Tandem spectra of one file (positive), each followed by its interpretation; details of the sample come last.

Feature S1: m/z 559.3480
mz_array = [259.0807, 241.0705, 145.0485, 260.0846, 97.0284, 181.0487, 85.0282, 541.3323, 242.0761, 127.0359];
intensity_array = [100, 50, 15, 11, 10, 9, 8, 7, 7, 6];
annotation = ["C11H15O7+", "C11H13O6+", "C6H9O4+", "", "C5H5O2+", "C9H9O4+", "C4H5O2+", "", "", ""]
Identity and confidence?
Composition C29H51O10+; not identified further. Retention 348 s.

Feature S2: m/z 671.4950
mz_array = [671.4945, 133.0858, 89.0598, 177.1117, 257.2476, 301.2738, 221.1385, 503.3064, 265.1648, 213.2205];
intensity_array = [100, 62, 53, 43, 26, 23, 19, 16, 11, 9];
annotation = ["precursor", "C6H13O3+", "C4H9O2+", "C8H17O4+", "C16H33O2+", "C18H37O3+", "C10H21O5+", "C22H47O12+", "C12H25O6+", "C14H29O+"]
Annotation?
C34H71O12+; most likely C34H70O12 as [M+H]+. No structure assigned. Likely class: Organooxygen compounds. Retention 383 s.
Structure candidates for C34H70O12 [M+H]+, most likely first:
- 0.45 CCCCCCCCCCCCOCCOCCOCCOCCOCCOCCOCCOCCOCCOCCOCCO
- 0.55 something else

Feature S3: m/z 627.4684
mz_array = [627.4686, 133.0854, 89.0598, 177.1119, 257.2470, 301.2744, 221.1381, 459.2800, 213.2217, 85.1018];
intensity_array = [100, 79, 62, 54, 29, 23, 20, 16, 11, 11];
annotation = ["precursor", "C6H13O3+", "C4H9O2+", "C8H17O4+", "C16H33O2+", "C18H37O3+", "C10H21O5+", "C20H43O11+", "C14H29O+", "C6H13+"]
Annotation?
C32H67O11+; most likely C32H66O11 as [M+H]+. No structure assigned. Retention 384 s.
Structure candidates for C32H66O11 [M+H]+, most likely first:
- 0.46 CCCCCCCCCCCCOCCOCCOCCOCCOCCOCCOCCOCCOCCOCCO
- 0.54 something else

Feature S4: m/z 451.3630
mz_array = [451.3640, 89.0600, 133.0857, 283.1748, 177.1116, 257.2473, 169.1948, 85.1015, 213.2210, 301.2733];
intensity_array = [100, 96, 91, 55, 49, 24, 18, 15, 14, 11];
annotation = ["precursor", "", "", "C12H27O7+", "", "", "C12H25+", "C6H13+", "C14H29O+", ""]
Which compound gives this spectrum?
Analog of Laureth-5 (CCCCCCCCCCCCOCCOCCOCCOCCOCCO); mass difference +44.0262, +C2H4O. (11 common, 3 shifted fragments) Likely C24H50O7, observed as [M+H]+. The formula is firmer than the structure. Retention 387 s.

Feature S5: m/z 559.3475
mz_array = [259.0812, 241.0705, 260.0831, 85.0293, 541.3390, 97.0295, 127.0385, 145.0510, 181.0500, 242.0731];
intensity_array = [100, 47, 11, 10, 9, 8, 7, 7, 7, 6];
annotation = ["C11H15O7+", "C11H13O6+", "", "", "", "", "C6H7O3+", "", "C9H9O4+", ""]
Which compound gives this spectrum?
Composition C29H51O10+; not identified further. Retention 347 s.

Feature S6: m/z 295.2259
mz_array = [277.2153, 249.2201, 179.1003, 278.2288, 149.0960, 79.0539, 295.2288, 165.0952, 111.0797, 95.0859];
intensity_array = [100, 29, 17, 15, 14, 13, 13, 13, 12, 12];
annotation = ["C18H29O2+ loss of H2O", "C17H29O+ loss of CH2O2", "", "", "C10H13O+", "C6H7+", "precursor", "", "C7H11O+", "C7H11+"]
What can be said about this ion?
Composition C18H31O3+; not identified further. Retention 358 s.

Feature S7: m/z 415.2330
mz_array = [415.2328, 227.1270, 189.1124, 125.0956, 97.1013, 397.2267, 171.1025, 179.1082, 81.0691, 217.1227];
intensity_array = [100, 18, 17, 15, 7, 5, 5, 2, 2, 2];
annotation = ["precursor", "C12H19O4+", "C9H17O4+", "C8H13O+", "C7H13+", "", "", "", "C6H9+", "C14H17O2+"]
What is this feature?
Composition C21H35O8+; not identified further. Retention 251 s.

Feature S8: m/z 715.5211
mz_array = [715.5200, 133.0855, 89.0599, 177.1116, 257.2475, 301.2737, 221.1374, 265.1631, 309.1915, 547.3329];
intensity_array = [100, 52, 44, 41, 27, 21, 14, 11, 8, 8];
annotation = ["precursor", "C6H13O3+", "C4H9O2+", "C8H17O4+", "C16H33O2+", "C18H37O3+", "C10H21O5+", "C12H25O6+", "C14H29O7+", "C24H51O13+"]
What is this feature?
C36H75O13+; most likely C36H74O13 as [M+H]+. No structure assigned. Likely class: Organooxygen compounds. Retention 382 s.
Structure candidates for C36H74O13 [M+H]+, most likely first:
- 0.30 CCCCCCCCCCCCOCCOCCOCCOCCOCCOCCOCCOCCOCCOCCOCCOCCO
- 0.70 something else

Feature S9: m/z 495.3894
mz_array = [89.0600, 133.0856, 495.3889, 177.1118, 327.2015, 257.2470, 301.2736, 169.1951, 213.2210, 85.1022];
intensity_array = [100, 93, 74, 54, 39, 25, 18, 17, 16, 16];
annotation = ["C4H9O2+", "C6H13O3+", "precursor", "C8H17O4+", "C14H31O8+", "C16H33O2+", "", "C12H25+", "", ""]
Annotation?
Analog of Laureth-5 (CCCCCCCCCCCCOCCOCCOCCOCCOCCO); mass difference +88.0524, +C4H8O2. 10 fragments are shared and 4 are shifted. That gives C26H54O8 ([M+H]+). The scaffold is a hypothesis. Retention 386 s.

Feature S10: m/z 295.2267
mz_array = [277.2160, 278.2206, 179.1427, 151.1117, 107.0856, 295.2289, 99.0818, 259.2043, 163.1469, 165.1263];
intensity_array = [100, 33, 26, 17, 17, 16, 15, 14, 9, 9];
annotation = ["C18H29O2+ loss of H2O", "", "C12H19O+", "C10H15O+", "C8H11+", "precursor", "", "C18H27O+ loss of 2 H2O", "C12H19+", "C11H17O+"]
Identity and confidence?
Composition C18H31O3+; not identified further. Retention 356 s.

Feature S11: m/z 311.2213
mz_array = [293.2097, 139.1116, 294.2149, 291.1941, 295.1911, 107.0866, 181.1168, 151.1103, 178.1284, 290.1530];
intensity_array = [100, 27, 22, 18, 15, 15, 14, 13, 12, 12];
annotation = ["C18H29O3+ loss of H2O", "C9H15O+", "", "", "C17H27O4+ loss of CH4", "", "", "", "", ""]
Identity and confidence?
Composition C18H31O4+; not identified further. Retention 255 s.

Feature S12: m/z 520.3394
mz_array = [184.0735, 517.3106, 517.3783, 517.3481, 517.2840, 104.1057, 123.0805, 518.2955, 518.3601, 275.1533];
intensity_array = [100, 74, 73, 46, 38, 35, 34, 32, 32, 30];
annotation = ["C5H15NO4P+", "", "", "", "", "", "C8H11O+", "", "", ""]
Best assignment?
LPC 18:2, C26H50NO7P, [M+H]+; lysophosphatidylcholine by its class-specific fragments. Retention 351 s.
